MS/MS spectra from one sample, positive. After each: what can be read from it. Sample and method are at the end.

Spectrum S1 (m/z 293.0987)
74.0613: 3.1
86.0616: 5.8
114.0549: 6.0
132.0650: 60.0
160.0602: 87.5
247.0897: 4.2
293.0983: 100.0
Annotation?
[M+H]+ of EDTA (C10H16N2O8); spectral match. O=C(O)CN(CCN(CC(=O)O)CC(=O)O)CC(=O)O. RT 0.3 min.
Assigned peaks: m/z 293.0983 C10H17N2O8+ precursor; m/z 160.0602 C6H10NO4+ (C4H7NO4 lost); m/z 132.0650 C5H10NO3+ (C5H7NO5 lost); m/z 114.0549 C5H8NO2+ (C5H9NO6 lost)

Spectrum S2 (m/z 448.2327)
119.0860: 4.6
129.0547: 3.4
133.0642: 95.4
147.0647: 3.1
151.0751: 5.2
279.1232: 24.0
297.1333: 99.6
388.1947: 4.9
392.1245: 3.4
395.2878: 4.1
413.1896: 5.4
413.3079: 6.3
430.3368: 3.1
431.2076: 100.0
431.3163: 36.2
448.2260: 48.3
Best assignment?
C24H34NO7+; most likely C24H30O7 as [M+NH4]+. No structure assigned. RT 0.7 min.
Assigned peaks: m/z 431.2076 C24H31O7+ (NH3 lost); m/z 297.1333 C15H21O6+ (C9H13NO lost); m/z 279.1232 C15H19O5+ (C9H15NO2 lost); m/z 151.0751 C9H11O2+; m/z 133.0642 C9H9O+; m/z 119.0860 C9H11+

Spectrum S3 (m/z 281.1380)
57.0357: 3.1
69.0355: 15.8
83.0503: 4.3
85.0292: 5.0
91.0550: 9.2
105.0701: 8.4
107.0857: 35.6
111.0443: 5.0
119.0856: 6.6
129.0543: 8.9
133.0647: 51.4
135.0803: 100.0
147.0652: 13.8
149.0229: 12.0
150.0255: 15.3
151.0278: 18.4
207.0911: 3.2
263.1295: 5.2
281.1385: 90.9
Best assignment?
Ion formula C15H21O5+; adduct and structure open. RT 0.7 min.
Assigned peaks: m/z 281.1385 C15H21O5+ precursor; m/z 149.0229 C8H5O3+ (C7H16O2 lost); m/z 147.0652 C6H11O4+ (C9H10O lost); m/z 135.0803 C9H11O+ (C6H10O4 lost); m/z 133.0647 C9H9O+ (C6H12O4 lost); m/z 129.0543 C6H9O3+ (C9H12O2 lost); m/z 119.0856 C9H11+ (C6H10O5 lost); m/z 111.0443 C6H7O2+ (C9H14O3 lost); m/z 107.0857 C8H11+ (C7H10O5 lost); m/z 105.0701 C8H9+ (C7H12O5 lost); m/z 91.0550 C7H7+ (C8H14O5 lost); m/z 85.0292 C4H5O2+ (C11H16O3 lost)

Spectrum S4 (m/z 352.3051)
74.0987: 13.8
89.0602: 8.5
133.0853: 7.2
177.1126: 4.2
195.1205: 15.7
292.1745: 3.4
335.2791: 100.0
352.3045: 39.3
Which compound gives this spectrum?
C18H42NO5+; most likely C18H38O5 as [M+NH4]+. No structure assigned. RT 1.2 min.
Assigned peaks: m/z 352.3045 C18H42NO5+ precursor; m/z 335.2791 C18H39O5+ (NH3 lost)
Structure candidates for C18H38O5 [M+NH4]+, most likely first: 2-[2-[2-(2-decoxyethoxy)ethoxy]ethoxy]ethanol, CCCCCCCCCCOCCOCCOCCOCCO, p=49%; 2-[2-[2-[2-(8-methylnonoxy)ethoxy]ethoxy]ethoxy]ethanol, CC(C)CCCCCCCOCCOCCOCCOCCO, p=4%; other, p=47%

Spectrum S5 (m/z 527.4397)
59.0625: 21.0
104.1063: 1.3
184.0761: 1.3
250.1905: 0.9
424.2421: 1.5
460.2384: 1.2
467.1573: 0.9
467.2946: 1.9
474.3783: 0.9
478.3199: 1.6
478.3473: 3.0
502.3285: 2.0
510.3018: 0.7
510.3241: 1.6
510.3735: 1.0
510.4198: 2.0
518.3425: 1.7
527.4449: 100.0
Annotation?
Not annotated. RT 1.5 min.

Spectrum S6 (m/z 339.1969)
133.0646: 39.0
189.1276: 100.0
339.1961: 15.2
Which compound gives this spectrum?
Ion formula C22H27O3+; adduct and structure open. RT 1.5 min.
Assigned peaks: m/z 339.1961 C22H27O3+ precursor; m/z 189.1276 C13H17O+ (C9H10O2 lost); m/z 133.0646 C9H9O+

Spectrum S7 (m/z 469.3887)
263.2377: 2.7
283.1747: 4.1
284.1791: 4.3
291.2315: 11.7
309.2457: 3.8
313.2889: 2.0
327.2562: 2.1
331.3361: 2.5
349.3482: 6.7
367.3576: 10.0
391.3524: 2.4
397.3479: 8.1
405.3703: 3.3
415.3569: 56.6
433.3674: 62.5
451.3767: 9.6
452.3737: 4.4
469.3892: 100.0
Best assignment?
C28H53O5+; most likely C28H52O5 as [M+H]+. No structure assigned. RT 1.5 min.
Assigned peaks: m/z 469.3892 C28H53O5+ precursor; m/z 451.3767 C28H51O4+ (H2O lost); m/z 433.3674 C28H49O3+ (2 H2O lost); m/z 415.3569 C28H47O2+ (3 H2O lost); m/z 405.3703 C27H49O2+ (CH2O2 + H2O lost); m/z 397.3479 C28H45O+ (H8O4 lost); m/z 367.3576 C24H47O2+ (C4H6O3 lost); m/z 349.3482 C24H45O+ (C4H8O4 lost); m/z 331.3361 C24H43+ (C4H10O5 lost); m/z 263.2377 C18H31O+

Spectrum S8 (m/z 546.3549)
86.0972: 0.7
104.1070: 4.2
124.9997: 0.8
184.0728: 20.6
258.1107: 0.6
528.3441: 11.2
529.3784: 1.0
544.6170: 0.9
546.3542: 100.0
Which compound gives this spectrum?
lysophosphatidylcholine; LPC 20:3; C28H52NO7P; [M+H]+. The chain is known only by its carbons and double bonds. RT 1.6 min.
Assigned peaks: m/z 546.3542 C28H53NO7P+ precursor; m/z 528.3441 C28H51NO6P+ (H2O lost); m/z 184.0728 C5H15NO4P+; m/z 104.1070 C5H14NO+

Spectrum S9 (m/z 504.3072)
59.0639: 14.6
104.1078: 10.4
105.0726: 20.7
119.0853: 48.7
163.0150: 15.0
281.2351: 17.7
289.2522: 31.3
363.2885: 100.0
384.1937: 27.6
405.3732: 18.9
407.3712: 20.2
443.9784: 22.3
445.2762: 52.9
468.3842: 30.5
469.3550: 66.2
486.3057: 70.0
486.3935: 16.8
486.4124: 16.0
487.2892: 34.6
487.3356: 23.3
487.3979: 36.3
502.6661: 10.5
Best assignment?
Level 3: LPE 20:3 | C25H46NO7P | [M+H]+. Double-bond position and branching are not determined. RT 1.7 min.
Assigned peaks: m/z 363.2885 C23H39O3+ (C2H8NO4P lost); m/z 289.2522 C20H33O+; m/z 163.0150 C5H8O4P+; m/z 119.0853 C9H11+

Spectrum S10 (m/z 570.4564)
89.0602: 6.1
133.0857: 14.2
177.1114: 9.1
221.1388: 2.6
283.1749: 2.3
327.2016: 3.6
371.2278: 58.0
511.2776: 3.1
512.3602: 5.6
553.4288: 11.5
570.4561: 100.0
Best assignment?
C29H64NO9+; most likely C29H60O9 as [M+NH4]+. No structure assigned. RT 1.9 min.
Assigned peaks: m/z 570.4561 C29H64NO9+ precursor; m/z 553.4288 C29H61O9+ (NH3 lost); m/z 371.2278 C16H35O9+ (C13H29N lost); m/z 327.2016 C14H31O8+; m/z 221.1388 C10H21O5+; m/z 177.1114 C8H17O4+; m/z 133.0857 C6H13O3+; m/z 89.0602 C4H9O2+
Structure candidates for C29H60O9 [M+NH4]+, most likely first: CCCCCCCCCCCC(C)OCCOCCOCCOCCOCCOCCOCCOCCO, p=23%; CCCCCCCCCCCCCOCCOCCOCCOCCOCCOCCOCCOCCO, p=6%; CCCCCCC(CCCCCC)OCCOCCOCCOCCOCCOCCOCCOCCO (in silico), p=3%; other, p=68%

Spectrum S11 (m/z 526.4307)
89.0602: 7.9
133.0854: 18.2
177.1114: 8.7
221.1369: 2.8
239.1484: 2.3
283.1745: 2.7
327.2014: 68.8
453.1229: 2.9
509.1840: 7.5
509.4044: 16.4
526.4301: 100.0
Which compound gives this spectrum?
C27H60NO8+; most likely C27H56O8 as [M+NH4]+. No structure assigned. RT 2.0 min.
Assigned peaks: m/z 526.4301 C27H60NO8+ precursor; m/z 509.4044 C27H57O8+ (NH3 lost); m/z 327.2014 C14H31O8+ (C13H29N lost)

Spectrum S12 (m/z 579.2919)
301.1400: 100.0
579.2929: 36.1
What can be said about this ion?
Ion formula C32H44NaO8+; adduct and structure open. RT 2.0 min.
Assigned peaks: m/z 579.2929 C32H44NaO8+ precursor; m/z 301.1400 C16H22NaO4+

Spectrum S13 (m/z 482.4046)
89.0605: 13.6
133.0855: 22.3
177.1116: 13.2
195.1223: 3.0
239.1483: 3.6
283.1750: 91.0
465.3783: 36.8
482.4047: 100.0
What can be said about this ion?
C25H56NO7+; most likely C25H52O7 as [M+NH4]+. No structure assigned. RT 2.1 min.
Assigned peaks: m/z 482.4047 C25H56NO7+ precursor; m/z 465.3783 C25H53O7+ (NH3 lost); m/z 283.1750 C12H27O7+ (C13H29N lost)
Structure candidates for C25H52O7 [M+NH4]+, most likely first: CCCCCCCCCCCCCOCCOCCOCCOCCOCCOCCO, p=22%; CCCCCCCCCCCC(C)OCCOCCOCCOCCOCCOCCO (in silico), p=10%; other, p=68%

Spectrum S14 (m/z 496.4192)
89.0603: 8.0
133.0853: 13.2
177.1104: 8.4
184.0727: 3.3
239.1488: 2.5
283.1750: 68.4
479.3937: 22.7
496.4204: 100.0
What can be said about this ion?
C26H58NO7+; most likely C26H54O7 as [M+NH4]+. No structure assigned. RT 2.4 min.
Assigned peaks: m/z 496.4204 C26H58NO7+ precursor; m/z 479.3937 C26H55O7+ (NH3 lost); m/z 283.1750 C12H27O7+
Structure candidates for C26H54O7 [M+NH4]+, most likely first: 3,6,9,12,15,18-Hexaoxadotriacontan-1-ol, CCCCCCCCCCCCCCOCCOCCOCCOCCOCCOCCO, p=30%; CCCCCCCCCCCCC(C)OCCOCCOCCOCCOCCOCCO (in silico), p=7%; other, p=63%

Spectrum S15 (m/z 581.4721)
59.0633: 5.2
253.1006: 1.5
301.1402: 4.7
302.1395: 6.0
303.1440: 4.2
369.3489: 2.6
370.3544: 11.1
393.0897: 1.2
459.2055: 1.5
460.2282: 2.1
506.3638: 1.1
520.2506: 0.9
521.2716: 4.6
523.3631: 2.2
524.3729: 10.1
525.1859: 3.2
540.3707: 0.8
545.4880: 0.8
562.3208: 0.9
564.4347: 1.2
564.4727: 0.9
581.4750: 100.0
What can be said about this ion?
Not annotated. RT 2.5 min.

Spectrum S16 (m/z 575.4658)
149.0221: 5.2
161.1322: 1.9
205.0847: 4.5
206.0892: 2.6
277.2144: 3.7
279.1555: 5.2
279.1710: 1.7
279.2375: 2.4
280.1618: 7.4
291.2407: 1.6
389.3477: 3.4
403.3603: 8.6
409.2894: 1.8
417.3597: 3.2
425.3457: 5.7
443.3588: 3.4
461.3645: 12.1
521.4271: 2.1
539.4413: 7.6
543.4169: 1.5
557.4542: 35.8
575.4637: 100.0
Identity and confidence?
Ion formula C36H63O5+; adduct and structure open. This ion alone may not settle the call. RT 2.6 min.
Assigned peaks: m/z 575.4637 C36H63O5+ precursor; m/z 557.4542 C36H61O4+ (H2O lost); m/z 461.3645 C29H49O4+ (C7H14O lost); m/z 417.3597 C24H49O5+ (C12H14 lost); m/z 277.2144 C18H29O2+; m/z 205.0847 C12H13O3+; m/z 161.1322 C12H17+

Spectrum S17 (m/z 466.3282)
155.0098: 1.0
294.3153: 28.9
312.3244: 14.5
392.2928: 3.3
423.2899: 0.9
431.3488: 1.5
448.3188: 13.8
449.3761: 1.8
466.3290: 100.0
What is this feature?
C23H49NO6P+; most likely C23H48NO6P as [M+H]+. No structure assigned. RT 2.8 min.
Assigned peaks: m/z 466.3290 C23H49NO6P+ precursor; m/z 448.3188 C23H47NO5P+ (H2O lost); m/z 392.2928 C20H43NO4P+ (C3H6O2 lost); m/z 312.3244 C20H42NO+ (C3H7O5P lost); m/z 294.3153 C20H40N+ (C3H9O6P lost)

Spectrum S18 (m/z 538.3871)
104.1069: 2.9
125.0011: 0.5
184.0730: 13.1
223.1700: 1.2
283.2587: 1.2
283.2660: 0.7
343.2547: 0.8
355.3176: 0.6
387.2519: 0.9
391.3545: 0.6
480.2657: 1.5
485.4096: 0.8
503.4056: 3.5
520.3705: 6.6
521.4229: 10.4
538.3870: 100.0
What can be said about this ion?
Fragments are those of a lysophosphatidylcholine. Mass fits LPC 19:0, C27H56NO7P, as [M+H]+. Branching and the place of the chain on the backbone are not determined. RT 2.9 min.
Assigned peaks: m/z 538.3870 C27H57NO7P+ precursor; m/z 391.3545 C26H47O2+ (CH10NO5P lost); m/z 387.2519 C17H40O7P+ (C10H17N lost); m/z 223.1700 C14H23O2+; m/z 184.0730 C5H15NO4P+; m/z 104.1069 C5H14NO+

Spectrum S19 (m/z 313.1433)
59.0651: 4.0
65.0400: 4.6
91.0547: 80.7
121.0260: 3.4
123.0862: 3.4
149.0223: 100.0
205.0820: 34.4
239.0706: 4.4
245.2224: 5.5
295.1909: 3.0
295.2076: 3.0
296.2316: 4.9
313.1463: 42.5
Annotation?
No confident match or formula. RT 2.9 min.

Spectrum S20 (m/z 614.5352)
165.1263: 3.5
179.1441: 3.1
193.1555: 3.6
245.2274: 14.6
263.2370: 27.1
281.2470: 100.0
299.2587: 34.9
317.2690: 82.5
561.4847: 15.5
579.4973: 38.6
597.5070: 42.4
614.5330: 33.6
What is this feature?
C36H72NO6+; most likely C36H68O6 as [M+NH4]+. No structure assigned. RT 2.9 min.
Assigned peaks: m/z 614.5330 C36H72NO6+ precursor; m/z 597.5070 C36H69O6+ (NH3 lost); m/z 579.4973 C36H67O5+ (H2O + NH3 lost); m/z 561.4847 C36H65O4+ (2 H2O + NH3 lost); m/z 317.2690 C18H37O4+; m/z 299.2587 C18H35O3+; m/z 281.2470 C18H33O2+; m/z 263.2370 C18H31O+; m/z 245.2274 C18H29+

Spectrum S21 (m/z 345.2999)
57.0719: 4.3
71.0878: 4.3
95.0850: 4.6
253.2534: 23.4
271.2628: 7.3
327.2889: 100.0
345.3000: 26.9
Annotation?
Ion formula C20H41O4+; adduct and structure open. Likely class: Glycerolipids. RT 3.1 min.
Assigned peaks: m/z 345.3000 C20H41O4+ precursor; m/z 327.2889 C20H39O3+ (H2O lost); m/z 271.2628 C17H35O2+ (C3H6O2 lost); m/z 253.2534 C17H33O+ (C3H8O3 lost); m/z 95.0850 C7H11+

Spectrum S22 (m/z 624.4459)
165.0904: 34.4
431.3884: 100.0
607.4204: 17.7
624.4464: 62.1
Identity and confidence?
C35H62NO8+; most likely C35H58O8 as [M+NH4]+. No structure assigned. Likely class: Prenol lipids. RT 3.1 min.
Assigned peaks: m/z 624.4464 C35H62NO8+ precursor; m/z 607.4204 C35H59O8+ (NH3 lost); m/z 431.3884 C29H51O2+ (C6H11NO6 lost); m/z 165.0904 C10H13O2+
Structure candidates for C35H58O8 [M+NH4]+, most likely first: Cc1c(C)c2c(c(C)c1OC1OC(C(=O)O)C(O)C(O)C1O)CCC(C)(CCCC(C)CCCC(C)CCCC(C)C)O2 (in silico), p=23%; other, p=77%

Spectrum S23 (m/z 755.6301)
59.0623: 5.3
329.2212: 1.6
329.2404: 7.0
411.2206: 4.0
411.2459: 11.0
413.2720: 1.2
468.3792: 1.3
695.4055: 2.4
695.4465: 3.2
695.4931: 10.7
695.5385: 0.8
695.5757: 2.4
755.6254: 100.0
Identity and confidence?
Unknown. RT 3.2 min.

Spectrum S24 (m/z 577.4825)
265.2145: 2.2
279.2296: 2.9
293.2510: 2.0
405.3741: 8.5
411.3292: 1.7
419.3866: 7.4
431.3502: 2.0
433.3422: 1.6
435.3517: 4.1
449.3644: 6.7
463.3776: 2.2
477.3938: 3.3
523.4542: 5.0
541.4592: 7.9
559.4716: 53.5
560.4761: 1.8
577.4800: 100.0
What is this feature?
Ion formula probably C36H65O5+. RT 3.3 min.
Assigned peaks: m/z 577.4800 C36H65O5+ precursor; m/z 559.4716 C36H63O4+ (H2O lost); m/z 541.4592 C36H61O3+ (2 H2O lost); m/z 477.3938 C30H53O4+ (C6H12O lost); m/z 463.3776 C29H51O4+ (C7H14O lost); m/z 449.3644 C28H49O4+ (C8H16O lost); m/z 419.3866 C28H51O2+ (C8H14O3 lost); m/z 405.3741 C27H49O2+ (C9H16O3 lost); m/z 265.2145 C17H29O2+

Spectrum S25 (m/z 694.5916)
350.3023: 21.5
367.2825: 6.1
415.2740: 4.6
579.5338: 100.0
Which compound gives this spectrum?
No confident match or formula. RT 3.3 min.

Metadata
Source: Homo sapiens
Material: plasma
Method: reversed-phase LC-MS QTOF positive mode
Neuropathy: no neuropathy
Clinical group: Normoglycemic
Project: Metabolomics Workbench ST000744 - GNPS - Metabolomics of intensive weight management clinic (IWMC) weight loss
Tags: Metabolomics Workbench, ST000744, MS analysis
